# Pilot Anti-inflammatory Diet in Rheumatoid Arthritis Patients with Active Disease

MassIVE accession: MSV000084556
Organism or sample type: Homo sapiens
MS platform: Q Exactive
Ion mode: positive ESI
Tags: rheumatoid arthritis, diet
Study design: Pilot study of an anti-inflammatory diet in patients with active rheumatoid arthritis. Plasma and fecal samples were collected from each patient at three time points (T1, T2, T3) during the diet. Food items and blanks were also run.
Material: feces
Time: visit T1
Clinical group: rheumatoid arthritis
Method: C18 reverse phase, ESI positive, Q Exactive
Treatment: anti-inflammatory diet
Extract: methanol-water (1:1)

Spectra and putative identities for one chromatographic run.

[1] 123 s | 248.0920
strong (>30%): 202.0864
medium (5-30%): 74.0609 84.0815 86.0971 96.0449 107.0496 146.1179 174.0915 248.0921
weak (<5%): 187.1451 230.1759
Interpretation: Ion formula probably C13H14NO4+.
Peak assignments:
- 248.0921: precursor
- 202.0864: C12H12NO2+ loss of CH2O2
- 174.0915: C11H12NO+ loss of C2H2O3
- 107.0496: C7H7O+
- 96.0449: C5H6NO+
- 84.0815: C5H10N+
- 74.0609: C3H8NO+

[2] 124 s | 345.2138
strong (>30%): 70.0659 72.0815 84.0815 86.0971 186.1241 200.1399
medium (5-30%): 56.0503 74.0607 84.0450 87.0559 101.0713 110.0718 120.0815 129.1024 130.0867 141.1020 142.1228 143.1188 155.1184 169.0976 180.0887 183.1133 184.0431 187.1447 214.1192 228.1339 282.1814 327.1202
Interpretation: Ion C15H29N4O5+, likely [M+H]+ of C15H28N4O5; structure open.
Peak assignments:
- 282.1814: C14H24N3O3+ loss of CH5NO2
- 214.1192: C9H16N3O3+
- 200.1399: C9H18N3O2+
- 187.1447: C9H19N2O2+
- 186.1241: C8H16N3O2+
- 183.1133: C9H15N2O2+
- 169.0976: C8H13N2O2+
- 155.1184: C8H15N2O+
- 143.1188: C7H15N2O+
- 142.1228: C8H16NO+
- 141.1020: C7H13N2O+
- 130.0867: C6H12NO2+
- 129.1024: C6H13N2O+
- 120.0815: C8H10N+
- 110.0718: C5H8N3+
- 101.0713: C4H9N2O+
- 87.0559: C3H7N2O+
- 86.0971: C5H12N+
- 84.0815: C5H10N+
- 84.0450: C4H6NO+
- 74.0607: C3H8NO+
- 72.0815: C4H10N+
- 70.0659: C4H8N+
- 56.0503: C3H6N+
Structure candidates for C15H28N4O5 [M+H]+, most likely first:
- 0.16 Asn-Val-Ile, CCC(C)C(NC(=O)C(NC(=O)C(N)CC(N)=O)C(C)C)C(=O)O
- 0.06 Asn-Val-Leu, CC(C)CC(NC(=O)C(NC(=O)C(N)CC(N)=O)C(C)C)C(=O)O
- 0.78 none of these

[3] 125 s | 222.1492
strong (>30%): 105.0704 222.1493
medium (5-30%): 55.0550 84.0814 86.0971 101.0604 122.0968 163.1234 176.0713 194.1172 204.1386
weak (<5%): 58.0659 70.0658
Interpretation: Ion formula C13H20NO2+; adduct and structure open.
Peak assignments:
- 222.1493: precursor
- 204.1386: C13H18NO+ loss of H2O
- 122.0968: C8H12N+
- 105.0704: C8H9+
- 101.0604: C5H9O2+
- 86.0971: C5H12N+
- 84.0814: C5H10N+
- 70.0658: C4H8N+
- 58.0659: C3H8N+
- 55.0550: C4H7+

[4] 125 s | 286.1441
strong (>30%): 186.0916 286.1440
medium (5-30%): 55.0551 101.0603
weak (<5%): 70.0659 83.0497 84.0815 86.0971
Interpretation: Ion formula C17H20NO3+; adduct and structure open.
Peak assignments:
- 286.1440: precursor
- 186.0916: C12H12NO+
- 101.0603: C5H9O2+
- 86.0971: C5H12N+
- 84.0815: C5H10N+
- 83.0497: C5H7O+
- 70.0659: C4H8N+
- 55.0551: C4H7+

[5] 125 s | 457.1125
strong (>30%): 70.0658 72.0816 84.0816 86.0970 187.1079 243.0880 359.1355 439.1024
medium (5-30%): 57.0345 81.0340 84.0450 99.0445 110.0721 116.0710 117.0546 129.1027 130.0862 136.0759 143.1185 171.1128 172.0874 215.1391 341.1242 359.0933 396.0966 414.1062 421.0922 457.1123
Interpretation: Level 3: C17H21N4O9P | [M+H]+ | flavin mononucleotide or isomer | Cc1cc2nc3c(=O)[nH]c(=O)nc-3n(CC(O)C(O)C(O)COP(=O)(O)O)c2cc1C.
Peak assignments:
- 457.1123: precursor
- 439.1024: C17H20N4O8P+ loss of H2O
- 421.0922: C17H18N4O7P+ loss of 2 H2O
- 414.1062: C16H21N3O8P+ loss of HNCO
- 396.0966: C16H19N3O7P+ loss of CH3NO2
- 359.1355: C17H19N4O5+ loss of H3PO4
- 172.0874: C10H10N3+
- 117.0546: C5H9O3+
- 116.0710: C5H10NO2+
- 99.0445: C5H7O2+
- 84.0816: C5H10N+
- 81.0340: C5H5O+
- 72.0816: C4H10N+
- 70.0658: C4H8N+
- 57.0345: C3H5O+

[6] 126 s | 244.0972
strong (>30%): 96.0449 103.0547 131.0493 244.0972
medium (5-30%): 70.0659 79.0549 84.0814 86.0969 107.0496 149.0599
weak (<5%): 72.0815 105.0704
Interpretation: Ion formula C14H14NO3+; adduct and structure open.
Peak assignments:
- 244.0972: precursor
- 149.0599: C9H9O2+ loss of C5H5NO
- 131.0493: C9H7O+
- 107.0496: C7H7O+
- 105.0704: C8H9+
- 103.0547: C8H7+
- 96.0449: C5H6NO+
- 79.0549: C6H7+
- 70.0659: C4H8N+
Structure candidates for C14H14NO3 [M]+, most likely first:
- 0.30 2-(3-hydroxypyridin-1-ium-1-yl)-3-phenylpropanoate, O=C(O)C(Cc1ccccc1)[n+]1cccc(O)c1
- 0.70 none of these

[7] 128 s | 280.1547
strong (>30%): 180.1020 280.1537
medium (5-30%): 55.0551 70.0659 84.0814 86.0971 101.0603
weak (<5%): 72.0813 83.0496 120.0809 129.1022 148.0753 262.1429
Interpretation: Ion formula C15H22NO4+; adduct and structure open.
Peak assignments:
- 280.1537: precursor
- 180.1020: C10H14NO2+
- 148.0753: C9H10NO+
- 120.0809: C8H10N+
- 101.0603: C5H9O2+
- 86.0971: C5H12N+
- 84.0814: C5H10N+
- 83.0496: C5H7O+
- 72.0813: C4H10N+
- 70.0659: C4H8N+
- 55.0551: C4H7+

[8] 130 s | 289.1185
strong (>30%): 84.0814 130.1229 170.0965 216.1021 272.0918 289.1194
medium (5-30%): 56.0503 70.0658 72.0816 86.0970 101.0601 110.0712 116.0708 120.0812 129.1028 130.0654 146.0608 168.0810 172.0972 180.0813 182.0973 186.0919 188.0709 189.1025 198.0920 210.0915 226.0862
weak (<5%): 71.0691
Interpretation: Ion C15H17N2O4+, likely [M+H]+ of C15H16N2O4; structure open.
Peak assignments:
- 289.1194: precursor
- 272.0918: C15H14NO4+ loss of NH3
- 226.0862: C14H12NO2+ loss of CH5NO2
- 216.1021: C13H14NO2+ loss of C2H3NO2
- 210.0915: C14H12NO+ loss of CH5NO3
- 198.0920: C13H12NO+ loss of C2H5NO3
- 189.1025: C11H13N2O+
- 188.0709: C11H10NO2+
- 186.0919: C12H12NO+
- 182.0973: C13H12N+
- 180.0813: C13H10N+
- 170.0965: C12H12N+
- 168.0810: C12H10N+
- 146.0608: C9H8NO+
- 130.0654: C9H8N+
- 120.0812: C8H10N+
- 116.0708: C5H10NO2+
- 101.0601: C5H9O2+
- 86.0970: C5H12N+
- 84.0814: C5H10N+
- 72.0816: C4H10N+
- 70.0658: C4H8N+
- 56.0503: C3H6N+
Structure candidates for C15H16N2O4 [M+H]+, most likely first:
- 0.27 O=C(O)CCC1NC(C(=O)O)Cc2c1[nH]c1ccccc21
- 0.73 none of these

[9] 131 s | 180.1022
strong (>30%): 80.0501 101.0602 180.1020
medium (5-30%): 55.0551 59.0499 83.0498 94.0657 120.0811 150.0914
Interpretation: Ion formula C10H14NO2+; adduct and structure open.
Peak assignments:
- 180.1020: precursor
- 150.0914: C9H12NO+ loss of CH2O
- 120.0811: C8H10N+ loss of C2H4O2
- 101.0602: C5H9O2+ loss of C5H5N
- 94.0657: C6H8N+ loss of C4H6O2
- 83.0498: C5H7O+ loss of C5H7NO
- 80.0501: C5H6N+
- 59.0499: C3H7O+
- 55.0551: C4H7+

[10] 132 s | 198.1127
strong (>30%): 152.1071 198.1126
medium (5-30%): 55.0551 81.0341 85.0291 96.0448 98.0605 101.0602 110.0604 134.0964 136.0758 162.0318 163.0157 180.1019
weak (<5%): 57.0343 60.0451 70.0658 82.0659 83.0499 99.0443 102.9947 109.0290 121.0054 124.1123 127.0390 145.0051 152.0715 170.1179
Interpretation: Ion formula C10H16NO3+; adduct and structure open.
Peak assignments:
- 198.1126: precursor
- 180.1019: C10H14NO2+ loss of H2O
- 170.1179: C9H16NO2+ loss of CO
- 152.1071: C9H14NO+ loss of CH2O2
- 152.0715: C8H10NO2+ loss of C2H6O
- 136.0758: C8H10NO+ loss of C2H6O2
- 134.0964: C9H12N+ loss of CH2O2 + H2O
- 127.0390: C6H7O3+ loss of C4H9N
- 124.1123: C8H14N+ loss of C2H2O3
- 110.0604: C6H8NO+ loss of C4H8O2
- 109.0290: C6H5O2+ loss of C4H11NO
- 101.0602: C5H9O2+ loss of C5H7NO
- 99.0443: C5H7O2+ loss of C5H9NO
- 98.0605: C5H8NO+
- 96.0448: C5H6NO+
- 85.0291: C4H5O2+
- 83.0499: C5H7O+
- 82.0659: C5H8N+
- 81.0341: C5H5O+
- 70.0658: C4H8N+
- 60.0451: C2H6NO+
- 57.0343: C3H5O+
- 55.0551: C4H7+

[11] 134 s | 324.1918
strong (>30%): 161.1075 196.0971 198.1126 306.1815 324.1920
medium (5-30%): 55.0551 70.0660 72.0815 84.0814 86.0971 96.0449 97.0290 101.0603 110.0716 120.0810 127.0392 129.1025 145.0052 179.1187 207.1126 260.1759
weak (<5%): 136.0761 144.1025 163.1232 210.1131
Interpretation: Ion formula probably C16H26N3O4+.
Peak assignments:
- 324.1920: precursor
- 306.1815: C16H24N3O3+ loss of H2O
- 260.1759: C15H22N3O+ loss of CH2O2 + H2O
- 210.1131: C11H16NO3+
- 207.1126: C11H15N2O2+
- 198.1126: C10H16NO3+
- 196.0971: C10H14NO3+
- 179.1187: C10H15N2O+
- 163.1232: C10H15N2+
- 161.1075: C10H13N2+
- 144.1025: C7H14NO2+
- 136.0761: C8H10NO+
- 129.1025: C6H13N2O+
- 127.0392: C6H7O3+
- 120.0810: C8H10N+
- 110.0716: C5H8N3+
- 101.0603: C5H9O2+
- 97.0290: C5H5O2+
- 96.0449: C5H6NO+
- 86.0971: C5H12N+
- 84.0814: C5H10N+
- 72.0815: C4H10N+
- 70.0660: C4H8N+
- 55.0551: C4H7+

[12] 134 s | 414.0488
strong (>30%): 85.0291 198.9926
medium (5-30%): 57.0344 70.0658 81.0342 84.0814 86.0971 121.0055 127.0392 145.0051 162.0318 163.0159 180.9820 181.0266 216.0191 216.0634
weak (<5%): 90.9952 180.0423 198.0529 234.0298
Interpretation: Ion formula C12H23Cl3NO8+; adduct and structure open.
Peak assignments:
- 234.0298: C6H14Cl2NO4+
- 216.0634: C6H15ClNO5+
- 216.0191: C6H12Cl2NO3+
- 198.9926: C6H9Cl2O3+
- 198.0529: C6H13ClNO4+
- 181.0266: C6H10ClO4+
- 180.9820: C6H7Cl2O2+
- 180.0423: C6H11ClNO3+
- 163.0159: C6H8ClO3+
- 162.0318: C6H9ClNO2+
- 145.0051: C6H6ClO2+
- 127.0392: C6H7O3+
- 121.0055: C4H6ClO2+
- 90.9952: C3H4ClO+
- 85.0291: C4H5O2+
- 81.0342: C5H5O+
- 57.0344: C3H5O+

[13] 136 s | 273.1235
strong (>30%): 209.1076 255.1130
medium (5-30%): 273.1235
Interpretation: Ion C15H17N2O3+, likely [M+H]+ of C15H16N2O3; structure open.
Peak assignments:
- 273.1235: precursor
- 255.1130: C15H15N2O2+ loss of H2O
- 209.1076: C14H13N2+ loss of CH2O2 + H2O

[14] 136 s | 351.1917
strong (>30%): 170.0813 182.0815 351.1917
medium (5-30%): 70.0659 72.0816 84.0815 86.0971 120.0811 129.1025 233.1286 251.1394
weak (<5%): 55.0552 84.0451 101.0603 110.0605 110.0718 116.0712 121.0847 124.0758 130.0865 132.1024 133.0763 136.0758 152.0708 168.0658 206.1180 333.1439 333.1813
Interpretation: Ion C18H27N2O5+, likely [M+H]+ of C18H26N2O5; structure open.
Peak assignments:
- 351.1917: precursor
- 333.1813: C18H25N2O4+ loss of H2O
- 251.1394: C13H19N2O3+
- 233.1286: C13H17N2O2+
- 206.1180: C12H16NO2+
- 182.0815: C9H12NO3+
- 170.0813: C8H12NO3+
- 168.0658: C8H10NO3+
- 152.0708: C8H10NO2+
- 136.0758: C8H10NO+
- 133.0763: C8H9N2+
- 132.1024: C6H14NO2+
- 130.0865: C6H12NO2+
- 129.1025: C6H13N2O+
- 124.0758: C7H10NO+
- 120.0811: C8H10N+
- 116.0712: C5H10NO2+
- 110.0605: C6H8NO+
- 101.0603: C5H9O2+
- 86.0971: C5H12N+
- 84.0815: C5H10N+
- 84.0451: C4H6NO+
- 72.0816: C4H10N+
- 70.0659: C4H8N+
- 55.0552: C4H7+

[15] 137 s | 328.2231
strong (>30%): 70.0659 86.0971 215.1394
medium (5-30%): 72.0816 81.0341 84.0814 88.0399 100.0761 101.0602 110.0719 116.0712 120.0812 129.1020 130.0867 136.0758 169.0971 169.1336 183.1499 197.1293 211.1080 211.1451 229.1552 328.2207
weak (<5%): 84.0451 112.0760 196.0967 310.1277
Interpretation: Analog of diprotin A (CCC(C)C(N)C(=O)N1CCCC1C(=O)NC(C(=O)O)C(C)CC); mass difference -14.0157, -CH2. Formula C16H29N3O4, [M+H]+. The scaffold is a hypothesis.
Peak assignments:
- 328.2207: precursor
- 229.1552: C11H21N2O3+ loss of C5H9NO
- 215.1394: C10H19N2O3+
- 211.1451: C11H19N2O2+
- 197.1293: C10H17N2O2+
- 183.1499: C10H19N2O+
- 169.1336: C9H17N2O+
- 129.1020: C6H13N2O+
- 116.0712: C5H10NO2+
- 86.0971: C5H12N+
- 84.0814: C5H10N+
- 84.0451: C4H6NO+
- 72.0816: C4H10N+
- 70.0659: C4H8N+

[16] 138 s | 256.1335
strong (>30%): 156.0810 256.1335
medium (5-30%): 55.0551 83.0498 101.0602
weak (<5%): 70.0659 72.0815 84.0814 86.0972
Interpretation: Ion C16H18NO2+, likely [M]+ of C16H18NO2; structure open.
Peak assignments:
- 256.1335: precursor
- 156.0810: C11H10N+
- 101.0602: C5H9O2+
- 86.0972: C5H12N+
- 84.0814: C5H10N+
- 83.0498: C5H7O+
- 72.0815: C4H10N+
- 70.0659: C4H8N+
- 55.0551: C4H7+
Structure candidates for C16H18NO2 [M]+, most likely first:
- 0.18 O=C(O)CCCC[n+]1ccc(-c2ccccc2)cc1 (in silico)
- 0.82 none of these

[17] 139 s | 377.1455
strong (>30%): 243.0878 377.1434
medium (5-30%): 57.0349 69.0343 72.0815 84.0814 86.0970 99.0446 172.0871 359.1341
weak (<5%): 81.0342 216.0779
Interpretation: Putatively Riboflavin (C17H20N4O6, [M+H]+): Cc1cc2nc3c(=O)[nH]c(=O)nc-3n(CC(O)C(O)C(O)CO)c2cc1C.
Peak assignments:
- 377.1434: precursor
- 216.0779: C11H10N3O2+
- 172.0871: C10H10N3+
- 99.0446: C5H7O2+
- 81.0342: C5H5O+
- 69.0343: C4H5O+

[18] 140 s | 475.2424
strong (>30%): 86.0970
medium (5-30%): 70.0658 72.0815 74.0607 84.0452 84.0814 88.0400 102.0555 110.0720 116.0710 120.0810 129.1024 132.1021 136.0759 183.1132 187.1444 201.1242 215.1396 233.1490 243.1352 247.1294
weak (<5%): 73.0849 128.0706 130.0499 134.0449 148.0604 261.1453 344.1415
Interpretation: Ion C20H35N4O9+, likely [M+H]+ of C20H34N4O9; structure open.
Peak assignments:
- 261.1453: C11H21N2O5+
- 247.1294: C10H19N2O5+
- 243.1352: C11H19N2O4+
- 215.1396: C10H19N2O3+
- 201.1242: C9H17N2O3+
- 187.1444: C9H19N2O2+
- 183.1132: C9H15N2O2+
- 148.0604: C5H10NO4+
- 136.0759: C8H10NO+
- 134.0449: C4H8NO4+
- 132.1021: C6H14NO2+
- 130.0499: C5H8NO3+
- 129.1024: C6H13N2O+
- 128.0706: C6H10NO2+
- 120.0810: C8H10N+
- 116.0710: C5H10NO2+
- 110.0720: C5H8N3+
- 102.0555: C4H8NO2+
- 88.0400: C3H6NO2+
- 86.0970: C5H12N+
- 84.0814: C5H10N+
- 84.0452: C4H6NO+
- 74.0607: C3H8NO+
- 72.0815: C4H10N+
- 70.0658: C4H8N+

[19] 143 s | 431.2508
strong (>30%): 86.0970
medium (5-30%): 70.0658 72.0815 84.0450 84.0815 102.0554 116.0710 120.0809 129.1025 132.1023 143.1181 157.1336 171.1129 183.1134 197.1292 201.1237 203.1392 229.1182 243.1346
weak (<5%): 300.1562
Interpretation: Ion C19H35N4O7+, likely [M+H]+ of C19H34N4O7; structure open.
Peak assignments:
- 300.1562: C13H22N3O5+
- 243.1346: C11H19N2O4+
- 229.1182: C10H17N2O4+
- 203.1392: C9H19N2O3+
- 201.1237: C9H17N2O3+
- 197.1292: C10H17N2O2+
- 183.1134: C9H15N2O2+
- 171.1129: C8H15N2O2+
- 157.1336: C8H17N2O+
- 143.1181: C7H15N2O+
- 132.1023: C6H14NO2+
- 129.1025: C6H13N2O+
- 120.0809: C8H10N+
- 116.0710: C5H10NO2+
- 102.0554: C4H8NO2+
- 86.0970: C5H12N+
- 84.0815: C5H10N+
- 84.0450: C4H6NO+
- 72.0815: C4H10N+
- 70.0658: C4H8N+

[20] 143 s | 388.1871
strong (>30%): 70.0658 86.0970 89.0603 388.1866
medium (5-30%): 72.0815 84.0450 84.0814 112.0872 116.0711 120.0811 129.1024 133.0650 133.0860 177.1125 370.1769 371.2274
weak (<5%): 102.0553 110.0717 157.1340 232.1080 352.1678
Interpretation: C20H26N3O5+ fits the precursor and fragments; [M+H]+ of C20H25N3O5. Structure not assigned.
Peak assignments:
- 388.1866: precursor
- 370.1769: C20H24N3O4+ loss of H2O
- 352.1678: C20H22N3O3+ loss of 2 H2O
- 232.1080: C12H14N3O2+
- 157.1340: C8H17N2O+
- 133.0650: C9H9O+
- 129.1024: C6H13N2O+
- 120.0811: C8H10N+
- 116.0711: C5H10NO2+
- 112.0872: C5H10N3+
- 110.0717: C5H8N3+
- 102.0553: C4H8NO2+
- 86.0970: C5H12N+
- 84.0814: C5H10N+
- 84.0450: C4H6NO+
- 72.0815: C4H10N+
- 70.0658: C4H8N+

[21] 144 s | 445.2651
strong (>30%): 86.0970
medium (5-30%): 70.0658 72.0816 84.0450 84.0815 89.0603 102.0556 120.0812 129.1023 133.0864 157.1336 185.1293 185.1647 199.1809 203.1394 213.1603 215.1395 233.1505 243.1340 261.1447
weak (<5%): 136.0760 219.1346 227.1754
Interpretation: Ion C20H37N4O7+, likely [M+H]+ of C20H36N4O7; structure open.
Peak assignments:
- 261.1447: C11H21N2O5+
- 243.1340: C11H19N2O4+
- 233.1505: C10H21N2O4+
- 227.1754: C12H23N2O2+
- 219.1346: C9H19N2O4+
- 215.1395: C10H19N2O3+
- 213.1603: C11H21N2O2+
- 203.1394: C9H19N2O3+
- 199.1809: C11H23N2O+
- 185.1647: C10H21N2O+
- 185.1293: C9H17N2O2+
- 157.1336: C8H17N2O+
- 136.0760: C8H10NO+
- 133.0864: C6H13O3+
- 129.1023: C6H13N2O+
- 120.0812: C8H10N+
- 102.0556: C4H8NO2+
- 89.0603: C4H9O2+
- 86.0970: C5H12N+
- 84.0815: C5H10N+
- 84.0450: C4H6NO+
- 72.0816: C4H10N+
- 70.0658: C4H8N+

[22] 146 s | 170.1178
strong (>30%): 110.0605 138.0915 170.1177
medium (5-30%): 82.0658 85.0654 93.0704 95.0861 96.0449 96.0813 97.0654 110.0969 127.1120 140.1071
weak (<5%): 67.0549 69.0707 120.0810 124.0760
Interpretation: Ion formula C9H16NO2+; adduct and structure open.
Peak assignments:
- 170.1177: precursor
- 140.1071: C8H14NO+ loss of CH2O
- 138.0915: C8H12NO+ loss of CH4O
- 127.1120: C8H15O+ loss of HNCO
- 124.0760: C7H10NO+ loss of C2H6O
- 120.0810: C8H10N+ loss of CH6O2
- 110.0969: C7H12N+ loss of C2H4O2
- 110.0605: C6H8NO+ loss of C3H8O
- 97.0654: C6H9O+ loss of C3H7NO
- 96.0813: C6H10N+ loss of C3H6O2
- 96.0449: C5H6NO+ loss of C4H10O
- 95.0861: C7H11+ loss of C2H5NO2
- 93.0704: C7H9+ loss of C2H7NO2
- 85.0654: C5H9O+ loss of C4H7NO
- 82.0658: C5H8N+ loss of C4H8O2
- 69.0707: C5H9+
- 67.0549: C5H7+
